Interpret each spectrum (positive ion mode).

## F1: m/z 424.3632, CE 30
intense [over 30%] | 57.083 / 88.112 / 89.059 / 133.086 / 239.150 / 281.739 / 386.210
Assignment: The ion is C22H50NO6+. Class: Organooxygen compounds. Estimated probability 0.99. tR 19.5 min.

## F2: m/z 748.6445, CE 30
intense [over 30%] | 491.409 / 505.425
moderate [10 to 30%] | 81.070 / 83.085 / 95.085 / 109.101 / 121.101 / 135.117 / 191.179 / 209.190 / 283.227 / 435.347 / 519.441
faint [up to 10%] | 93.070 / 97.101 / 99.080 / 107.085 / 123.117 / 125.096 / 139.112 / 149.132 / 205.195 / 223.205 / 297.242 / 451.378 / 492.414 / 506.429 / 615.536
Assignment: [M+NH4]+ of TG 43:3, C46H82O6 (rule-based lipid annotation). tR 19.3 min.
Peak assignments: m/z 519.441 C33H59O4+; m/z 505.425 C32H57O4+; m/z 491.409 C31H55O4+; m/z 451.378 C28H51O4+; m/z 435.347 C27H47O4+; m/z 297.242 C18H33O3+; m/z 283.227 C17H31O3+; m/z 223.205 C15H27O+; m/z 209.190 C14H25O+; m/z 205.195 C15H25+; m/z 191.179 C14H23+; m/z 149.132 C11H17+; m/z 139.112 C9H15O+; m/z 135.117 C10H15+; m/z 125.096 C8H13O+; m/z 123.117 C9H15+; m/z 121.101 C9H13+; m/z 109.101 C8H13+; m/z 107.085 C8H11+; m/z 99.080 C6H11O+; m/z 97.101 C7H13+; m/z 95.085 C7H11+; m/z 93.070 C7H9+; m/z 83.085 C6H11+; m/z 81.070 C6H9+

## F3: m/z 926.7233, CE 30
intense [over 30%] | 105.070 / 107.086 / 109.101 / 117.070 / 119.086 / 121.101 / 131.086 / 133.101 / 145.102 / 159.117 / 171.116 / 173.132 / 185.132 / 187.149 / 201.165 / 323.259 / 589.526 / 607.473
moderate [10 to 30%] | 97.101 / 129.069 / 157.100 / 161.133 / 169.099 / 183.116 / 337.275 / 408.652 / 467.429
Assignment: The ion is C60H96NO6+. Estimated probability 0.99. tR 19.4 min.
Peak assignments: m/z 607.473 C43H61NO+•; m/z 187.149 C14H19+; m/z 185.132 C14H17+; m/z 183.116 C14H15+; m/z 173.132 C13H17+; m/z 171.116 C13H15+; m/z 161.133 C12H17+; m/z 159.117 C12H15+; m/z 145.102 C11H13+; m/z 133.101 C10H13+; m/z 131.086 C10H11+; m/z 129.069 C10H9+; m/z 121.101 C9H13+; m/z 119.086 C9H11+; m/z 117.070 C9H9+; m/z 109.101 C8H13+; m/z 107.086 C8H11+; m/z 105.070 C8H9+; m/z 97.101 C7H13+

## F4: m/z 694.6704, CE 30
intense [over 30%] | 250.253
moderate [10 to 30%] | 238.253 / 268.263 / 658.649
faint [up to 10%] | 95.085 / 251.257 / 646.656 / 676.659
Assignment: The ion is C44H88NO4+. Class: Sphingolipids. Estimated probability 1.00. tR 19.4 min.
Peak assignments: m/z 658.649 C44H84NO2+; m/z 268.263 C17H34NO+; m/z 250.253 C17H32N+; m/z 238.253 C16H32N+

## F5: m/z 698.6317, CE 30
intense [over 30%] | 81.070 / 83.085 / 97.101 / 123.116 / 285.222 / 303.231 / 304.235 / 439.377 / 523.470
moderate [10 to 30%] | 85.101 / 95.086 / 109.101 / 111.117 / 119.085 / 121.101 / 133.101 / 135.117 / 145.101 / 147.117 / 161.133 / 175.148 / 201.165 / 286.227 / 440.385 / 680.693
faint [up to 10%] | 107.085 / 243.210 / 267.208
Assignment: [M+NH4]+ of TG 39:0, C42H80O6 (rule-based lipid annotation). Only the total of carbons and double bonds is known. tR 19.4 min.
Peak assignments: m/z 523.470 C33H63O4+; m/z 439.377 C27H51O4+; m/z 303.231 C20H31O2+; m/z 285.222 C20H29O+; m/z 243.210 C18H27+; m/z 175.148 C13H19+; m/z 161.133 C12H17+; m/z 147.117 C11H15+; m/z 145.101 C11H13+; m/z 135.117 C10H15+; m/z 133.101 C10H13+; m/z 123.116 C9H15+; m/z 121.101 C9H13+; m/z 119.085 C9H11+; m/z 111.117 C8H15+; m/z 109.101 C8H13+; m/z 107.085 C8H11+; m/z 97.101 C7H13+; m/z 95.086 C7H11+; m/z 85.101 C6H13+; m/z 83.085 C6H11+; m/z 81.070 C6H9+

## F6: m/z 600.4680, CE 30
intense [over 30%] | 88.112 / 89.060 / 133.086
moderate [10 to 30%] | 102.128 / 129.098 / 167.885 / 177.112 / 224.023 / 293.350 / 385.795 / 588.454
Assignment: The ion is C30H66NO10+. Class: Organooxygen compounds. Estimated probability 0.90. tR 19.5 min.
Peak assignments: m/z 177.112 C8H17O4+; m/z 133.086 C6H13O3+; m/z 89.060 C4H9O2+

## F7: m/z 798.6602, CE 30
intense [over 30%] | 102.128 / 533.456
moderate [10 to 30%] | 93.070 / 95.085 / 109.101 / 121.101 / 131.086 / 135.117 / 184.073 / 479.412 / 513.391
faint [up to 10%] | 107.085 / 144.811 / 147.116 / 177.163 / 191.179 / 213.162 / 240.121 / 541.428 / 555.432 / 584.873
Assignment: The ion is C50H88NO6+. Class: Glycerolipids. Estimated probability 1.00. tR 19.3 min.
Peak assignments: m/z 533.456 C34H61O4+; m/z 479.412 C33H53NO+•; m/z 213.162 C16H21+; m/z 191.179 C14H23+; m/z 184.073 C9H12O4+•; m/z 177.163 C13H21+; m/z 147.116 C11H15+; m/z 135.117 C10H15+; m/z 131.086 C10H11+; m/z 121.101 C9H13+; m/z 109.101 C8H13+; m/z 107.085 C8H11+; m/z 95.085 C7H11+; m/z 93.070 C7H9+

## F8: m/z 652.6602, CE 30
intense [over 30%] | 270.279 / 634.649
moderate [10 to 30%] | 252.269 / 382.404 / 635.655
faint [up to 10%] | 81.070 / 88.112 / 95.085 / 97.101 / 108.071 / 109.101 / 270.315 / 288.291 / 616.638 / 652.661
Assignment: Likely formula C42H85NO3 ([M+H]+, ion C42H86NO3+). Class: Sphingolipids. Estimated probability 1.00. tR 19.5 min.
Peak assignments: m/z 652.661 C42H86NO3+ precursor; m/z 634.649 C42H84NO2+; m/z 616.638 C42H82NO+; m/z 382.404 C25H52NO+; m/z 270.279 C17H36NO+; m/z 252.269 C17H34N+; m/z 95.085 C7H11+; m/z 88.112 C5H14N+

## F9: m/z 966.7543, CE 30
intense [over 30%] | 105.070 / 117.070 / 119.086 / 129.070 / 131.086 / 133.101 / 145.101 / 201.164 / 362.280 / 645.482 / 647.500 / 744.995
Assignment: Likely formula C63H96O6 ([M+NH4]+, ion C63H100NO6+). Class: Glycerolipids. Estimated probability 1.00. tR 19.3 min.
Peak assignments: m/z 362.280 C23H38O3+•; m/z 201.164 C15H21+; m/z 145.101 C11H13+; m/z 133.101 C10H13+; m/z 131.086 C10H11+; m/z 129.070 C10H9+; m/z 119.086 C9H11+; m/z 117.070 C9H9+; m/z 105.070 C8H9+

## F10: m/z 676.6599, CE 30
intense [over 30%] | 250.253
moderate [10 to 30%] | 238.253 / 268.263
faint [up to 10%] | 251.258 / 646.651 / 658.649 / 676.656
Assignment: The ion is C44H86NO3+. Class: Sphingolipids. Estimated probability 1.00. tR 19.4 min.
Peak assignments: m/z 676.656 C44H86NO3+ precursor; m/z 658.649 C44H84NO2+; m/z 268.263 C17H34NO+; m/z 250.253 C17H32N+; m/z 238.253 C16H32N+

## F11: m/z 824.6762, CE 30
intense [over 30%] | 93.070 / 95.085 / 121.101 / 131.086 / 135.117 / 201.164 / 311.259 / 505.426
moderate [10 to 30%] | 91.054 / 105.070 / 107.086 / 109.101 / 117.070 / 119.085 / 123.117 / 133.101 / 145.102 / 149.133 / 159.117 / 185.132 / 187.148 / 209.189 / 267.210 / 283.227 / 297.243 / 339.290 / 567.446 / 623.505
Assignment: The ion is C52H90NO6+. Class: Glycerolipids. Estimated probability 1.00. tR 19.4 min.
Peak assignments: m/z 505.426 C32H57O4+; m/z 311.259 C22H33N+•; m/z 297.243 C18H33O3+; m/z 283.227 C17H31O3+; m/z 267.210 C20H27+; m/z 201.164 C15H21+; m/z 187.148 C14H19+; m/z 185.132 C14H17+; m/z 159.117 C12H15+; m/z 149.133 C11H17+; m/z 145.102 C11H13+; m/z 135.117 C10H15+; m/z 133.101 C10H13+; m/z 131.086 C10H11+; m/z 123.117 C9H15+; m/z 121.101 C9H13+; m/z 119.085 C9H11+; m/z 117.070 C9H9+; m/z 109.101 C8H13+; m/z 107.086 C8H11+; m/z 105.070 C8H9+; m/z 95.085 C7H11+; m/z 93.070 C7H9+; m/z 91.054 C7H7+

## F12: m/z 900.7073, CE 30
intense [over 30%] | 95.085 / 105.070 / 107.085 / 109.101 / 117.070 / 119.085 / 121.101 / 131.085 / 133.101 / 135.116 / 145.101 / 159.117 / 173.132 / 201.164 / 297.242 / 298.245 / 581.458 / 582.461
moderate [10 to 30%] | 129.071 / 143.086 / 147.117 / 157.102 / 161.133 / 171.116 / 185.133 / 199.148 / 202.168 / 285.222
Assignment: The ion is C58H94NO6+. Class: Glycerolipids. Estimated probability 1.00. tR 19.4 min.
Peak assignments: m/z 581.458 C41H59NO+•; m/z 297.242 C18H33O3+; m/z 201.164 C15H21+; m/z 199.148 C15H19+; m/z 173.132 C13H17+; m/z 171.116 C13H15+; m/z 161.133 C12H17+; m/z 159.117 C12H15+; m/z 157.102 C12H13+; m/z 147.117 C11H15+; m/z 145.101 C11H13+; m/z 143.086 C11H11+; m/z 135.116 C10H15+; m/z 133.101 C10H13+; m/z 131.085 C10H11+; m/z 129.071 C10H9+; m/z 121.101 C9H13+; m/z 119.085 C9H11+; m/z 117.070 C9H9+; m/z 109.101 C8H13+; m/z 107.085 C8H11+; m/z 105.070 C8H9+; m/z 95.085 C7H11+

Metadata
Instrument: Thermo Orbitrap ID-X Tribrid
Method: positive mode lipidomics, C18
Run type: pooled QC
Sample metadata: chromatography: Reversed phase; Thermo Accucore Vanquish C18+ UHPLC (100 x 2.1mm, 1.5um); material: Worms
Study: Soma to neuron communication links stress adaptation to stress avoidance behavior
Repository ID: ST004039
